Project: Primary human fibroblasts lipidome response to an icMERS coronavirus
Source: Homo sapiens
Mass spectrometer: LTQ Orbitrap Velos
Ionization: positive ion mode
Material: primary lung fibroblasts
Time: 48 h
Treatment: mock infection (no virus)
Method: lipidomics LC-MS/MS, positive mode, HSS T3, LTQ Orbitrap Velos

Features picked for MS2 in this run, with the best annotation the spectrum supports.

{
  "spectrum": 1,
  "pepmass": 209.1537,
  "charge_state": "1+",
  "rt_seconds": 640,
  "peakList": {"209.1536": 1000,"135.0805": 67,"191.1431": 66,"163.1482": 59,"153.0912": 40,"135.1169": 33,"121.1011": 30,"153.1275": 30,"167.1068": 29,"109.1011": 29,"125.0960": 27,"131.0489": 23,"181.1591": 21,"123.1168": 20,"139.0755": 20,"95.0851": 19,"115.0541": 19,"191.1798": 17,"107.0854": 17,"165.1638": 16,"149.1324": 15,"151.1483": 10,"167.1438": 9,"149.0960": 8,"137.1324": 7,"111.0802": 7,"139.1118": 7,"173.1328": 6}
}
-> Ion formula C13H21O2+; adduct and structure open.
Peaks:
  209.1536: C13H21O2+ precursor
  191.1431: C13H19O+ loss of H2O
  181.1591: C12H21O+ loss of CO
  173.1328: C13H17+ loss of 2 H2O
  167.1438: C11H19O+ loss of C2H2O
  167.1068: C10H15O2+ loss of C3H6
  165.1638: C12H21+ loss of CO2
  163.1482: C12H19+ loss of CH2O2
  153.1275: C10H17O+ loss of C3H4O
  153.0912: C9H13O2+ loss of C4H8
  151.1483: C11H19+ loss of C2H2O2
  149.1324: C11H17+ loss of C2H4O2
  149.0960: C10H13O+ loss of C3H8O
  139.1118: C9H15O+ loss of C4H6O
  139.0755: C8H11O2+ loss of C5H10
  137.1324: C10H17+ loss of C3H4O2
  135.1169: C10H15+ loss of C3H6O2
  135.0805: C9H11O+ loss of C4H10O
  125.0960: C8H13O+ loss of C5H8O
  123.1168: C9H15+ loss of C4H6O2
  121.1011: C9H13+ loss of C4H8O2
  111.0802: C7H11O+ loss of C6H10O
  109.1011: C8H13+
  107.0854: C8H11+
  95.0851: C7H11+

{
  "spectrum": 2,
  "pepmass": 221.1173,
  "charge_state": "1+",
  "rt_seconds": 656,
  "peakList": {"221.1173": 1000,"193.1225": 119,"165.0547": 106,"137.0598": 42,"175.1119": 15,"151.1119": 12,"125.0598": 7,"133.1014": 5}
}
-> Ion formula C13H17O3+; adduct and structure open.
Peaks:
  221.1173: C13H17O3+ precursor
  193.1225: C12H17O2+ loss of CO
  175.1119: C12H15O+ loss of CH2O2
  165.0547: C9H9O3+ loss of C4H8
  151.1119: C10H15O+ loss of C3H2O2
  137.0598: C8H9O2+ loss of C5H8O
  133.1014: C10H13+ loss of C3H4O3
  125.0598: C7H9O2+ loss of C6H8O

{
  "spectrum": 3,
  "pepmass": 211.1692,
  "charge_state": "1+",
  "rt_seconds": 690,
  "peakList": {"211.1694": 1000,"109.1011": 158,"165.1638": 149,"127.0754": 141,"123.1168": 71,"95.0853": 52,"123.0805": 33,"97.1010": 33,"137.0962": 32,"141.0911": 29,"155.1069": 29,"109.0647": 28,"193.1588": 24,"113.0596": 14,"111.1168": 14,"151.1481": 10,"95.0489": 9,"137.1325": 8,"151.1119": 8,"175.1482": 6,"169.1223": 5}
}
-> C13H23O2+; most likely C13H22O2 as [M+H]+. No structure assigned.
Peaks:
  211.1694: C13H23O2+ precursor
  193.1588: C13H21O+ loss of H2O
  165.1638: C12H21+ loss of CH2O2
  155.1069: C9H15O2+ loss of C4H8
  151.1481: C11H19+ loss of C2H4O2
  151.1119: C10H15O+ loss of C3H8O
  141.0911: C8H13O2+ loss of C5H10
  137.1325: C10H17+ loss of C3H6O2
  137.0962: C9H13O+ loss of C4H10O
  127.0754: C7H11O2+ loss of C6H12
  123.1168: C9H15+ loss of C4H8O2
  123.0805: C8H11O+ loss of C5H12O
  113.0596: C6H9O2+ loss of C7H14
  111.1168: C8H15+
  109.1011: C8H13+
  109.0647: C7H9O+
  97.1010: C7H13+
  95.0853: C7H11+
  95.0489: C6H7O+
Candidates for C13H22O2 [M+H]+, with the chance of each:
  2-heptyl-3,4-dimethyl-2H-furan-5-one, CCCCCCCC1OC(=O)C(C)=C1C, p=17%
  5-methyl-3-(5-methylheptyl)furan-2(5H)-one, CCC(C)CCCCC1=CC(C)OC1=O, p=4%
  3-nonylideneoxolan-2-one, CCCCCCCCC=C1CCOC1=O, p=3%
  something else, p=76%

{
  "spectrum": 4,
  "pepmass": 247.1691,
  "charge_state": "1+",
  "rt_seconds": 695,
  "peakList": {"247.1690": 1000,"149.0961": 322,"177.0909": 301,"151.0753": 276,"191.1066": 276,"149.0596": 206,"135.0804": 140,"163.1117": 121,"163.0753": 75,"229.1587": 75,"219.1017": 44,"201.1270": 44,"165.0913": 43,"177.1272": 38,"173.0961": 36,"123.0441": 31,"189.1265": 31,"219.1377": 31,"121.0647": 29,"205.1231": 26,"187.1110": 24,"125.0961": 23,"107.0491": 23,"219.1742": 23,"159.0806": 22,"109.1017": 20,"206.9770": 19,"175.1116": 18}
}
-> Ion formula C16H23O2+; adduct and structure open.
Peaks:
  247.1690: C16H23O2+ precursor
  229.1587: C16H21O+ loss of H2O
  219.1742: C15H23O+ loss of CO
  219.1377: C14H19O2+ loss of C2H4
  205.1231: C13H17O2+ loss of C3H6
  201.1270: C14H17O+ loss of C2H6O
  191.1066: C12H15O2+ loss of C4H8
  189.1265: C13H17O+ loss of C3H6O
  187.1110: C13H15O+ loss of C3H8O
  177.1272: C12H17O+ loss of C4H6O
  177.0909: C11H13O2+ loss of C5H10
  175.1116: C12H15O+ loss of C4H8O
  173.0961: C12H13O+ loss of C4H10O
  165.0913: C10H13O2+ loss of C6H10
  163.1117: C11H15O+ loss of C5H8O
  163.0753: C10H11O2+ loss of C6H12
  159.0806: C11H11O+ loss of C5H12O
  151.0753: C9H11O2+ loss of C7H12
  149.0961: C10H13O+ loss of C6H10O
  149.0596: C9H9O2+ loss of C7H14
  135.0804: C9H11O+
  125.0961: C8H13O+
  123.0441: C7H7O2+
  121.0647: C8H9O+
  109.1017: C8H13+
  107.0491: C7H7O+

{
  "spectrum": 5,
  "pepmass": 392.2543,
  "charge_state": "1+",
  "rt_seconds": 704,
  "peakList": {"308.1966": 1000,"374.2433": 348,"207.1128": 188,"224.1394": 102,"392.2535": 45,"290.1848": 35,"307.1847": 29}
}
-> C21H34N3O4+; most likely C21H33N3O4 as [M+H]+. No structure assigned. Likely class: Benzene and substituted derivatives.
Peaks:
  392.2535: C21H34N3O4+ precursor
  374.2433: C21H32N3O3+ loss of H2O
  308.1966: C16H26N3O3+ loss of C5H8O
  224.1394: C11H18N3O2+
  207.1128: C11H15N2O2+
Candidates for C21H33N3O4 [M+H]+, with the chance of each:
  CC(C)(C)C(=O)Nc1cc(NC(=O)C(C)(C)C)c(O)c(NC(=O)C(C)(C)C)c1 (in silico), p=4%
  CC(C)CC(=O)Nc1cc(NC(=O)CC(C)C)c(O)c(NC(=O)CC(C)C)c1 (in silico), p=4%
  CCCCC(=O)Nc1cc(NC(=O)CCCC)c(O)c(NC(=O)CCCC)c1 (in silico), p=3%
  something else, p=89%
